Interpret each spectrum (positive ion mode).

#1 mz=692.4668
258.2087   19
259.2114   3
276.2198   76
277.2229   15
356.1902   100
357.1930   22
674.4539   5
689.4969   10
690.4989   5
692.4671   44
C39H59FN7O3+ fits the precursor and fragments; [M+H]+ of C39H58FN7O3. Structure not assigned. RT = 6.2 min.
Assigned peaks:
  258.2087 = C12H25FN5+
  276.2198 = C12H27FN5O+
  674.4539 = C39H57FN7O2+ (H2O lost)
  692.4671 = C39H59FN7O3+ precursor

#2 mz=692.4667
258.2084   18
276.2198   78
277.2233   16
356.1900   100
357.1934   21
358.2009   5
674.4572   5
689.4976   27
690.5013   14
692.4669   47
Formula only (level 4): C39H58FN7O3, [M+H]+. RT = 6.2 min.
Assigned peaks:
  258.2084 = C12H25FN5+
  674.4572 = C39H57FN7O2+ (H2O lost)
  692.4669 = C39H59FN7O3+ precursor

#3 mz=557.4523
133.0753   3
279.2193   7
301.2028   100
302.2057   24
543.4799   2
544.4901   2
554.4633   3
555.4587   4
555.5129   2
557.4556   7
No confident match or formula. RT = 8.2 min

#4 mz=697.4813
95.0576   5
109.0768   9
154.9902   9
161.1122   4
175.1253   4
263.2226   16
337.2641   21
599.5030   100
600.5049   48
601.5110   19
Likely formula C39H69O8P ([M+H]+, ion C39H70O8P+). Likely class: Glycerophospholipids. (p = 0.92). RT = 9.2 min.
Assigned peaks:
  154.9902 = C6H4O3P+
  263.2226 = C14H31O4+
  599.5030 = C39H67O4+ (H3PO4 lost)

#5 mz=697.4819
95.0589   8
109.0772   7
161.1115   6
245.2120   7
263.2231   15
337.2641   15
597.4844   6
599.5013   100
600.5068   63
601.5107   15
Likely formula C39H69O8P ([M+H]+, ion C39H70O8P+). Likely class: Glycerophospholipids. (p = 0.93). RT = 9.2 min.
Assigned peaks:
  245.2120 = C14H29O3+
  263.2231 = C14H31O4+
  599.5013 = C39H67O4+ (H3PO4 lost)

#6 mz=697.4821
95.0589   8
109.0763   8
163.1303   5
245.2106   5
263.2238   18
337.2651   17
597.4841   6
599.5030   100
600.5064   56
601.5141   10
Likely formula C39H69O8P ([M+H]+, ion C39H70O8P+). Likely class: Glycerophospholipids. (p = 0.93). RT = 9.2 min.
Assigned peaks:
  245.2106 = C14H29O3+
  599.5030 = C39H67O4+ (H3PO4 lost)

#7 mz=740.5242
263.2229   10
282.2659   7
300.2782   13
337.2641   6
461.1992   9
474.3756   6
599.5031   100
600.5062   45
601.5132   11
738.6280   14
Fragments are those of a phosphatidylethanolamine. Mass fits PE 36:4, C41H74NO8P, as [M+H]+. RT = 9.3 min.
Assigned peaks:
  263.2229 = C14H31O4+
  599.5031 = C39H67O4+ (C2H8NO4P lost)

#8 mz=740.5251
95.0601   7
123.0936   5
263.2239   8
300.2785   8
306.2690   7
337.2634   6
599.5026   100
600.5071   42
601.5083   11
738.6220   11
Fragments are those of a phosphatidylethanolamine. Mass fits PE 36:4, C41H74NO8P, as [M+H]+. Sum composition; the individual chains are not resolved. RT = 9.3 min.
Assigned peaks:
  599.5026 = C39H67O4+ (C2H8NO4P lost)

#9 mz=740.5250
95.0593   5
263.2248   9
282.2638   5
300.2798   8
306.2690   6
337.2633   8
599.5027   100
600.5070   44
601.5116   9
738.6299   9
PE 36:4, C41H74NO8P, [M+H]+; phosphatidylethanolamine by its class-specific fragments. Only the total of carbons and double bonds is known. RT = 9.4 min.
Assigned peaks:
  599.5027 = C39H67O4+ (C2H8NO4P lost)

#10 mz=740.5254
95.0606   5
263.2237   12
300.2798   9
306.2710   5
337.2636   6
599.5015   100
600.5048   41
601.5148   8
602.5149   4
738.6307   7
PE 36:4, C41H74NO8P, [M+H]+; phosphatidylethanolamine by its class-specific fragments. RT = 9.4 min.
Assigned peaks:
  263.2237 = C17H29NO+•
  599.5015 = C39H67O4+ (C2H8NO4P lost)

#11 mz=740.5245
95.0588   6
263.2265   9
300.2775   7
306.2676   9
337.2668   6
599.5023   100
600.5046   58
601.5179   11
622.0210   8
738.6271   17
phosphatidylethanolamine; PE 36:4; C41H74NO8P; [M+H]+. RT = 9.4 min.
Assigned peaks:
  599.5023 = C39H67O4+ (C2H8NO4P lost)
  601.5179 = C39H69O4+ (C2H6NO4P lost)

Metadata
Source given for the study: Several mushrooms species
MS platform: impact HD
Extract: methanol
Setting: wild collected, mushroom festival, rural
Material: mushroom fruiting body tissue
Title: Mount Pisgah Mushrooms 2019 Samples
Keywords: Mushrooms, Mount Pisgah
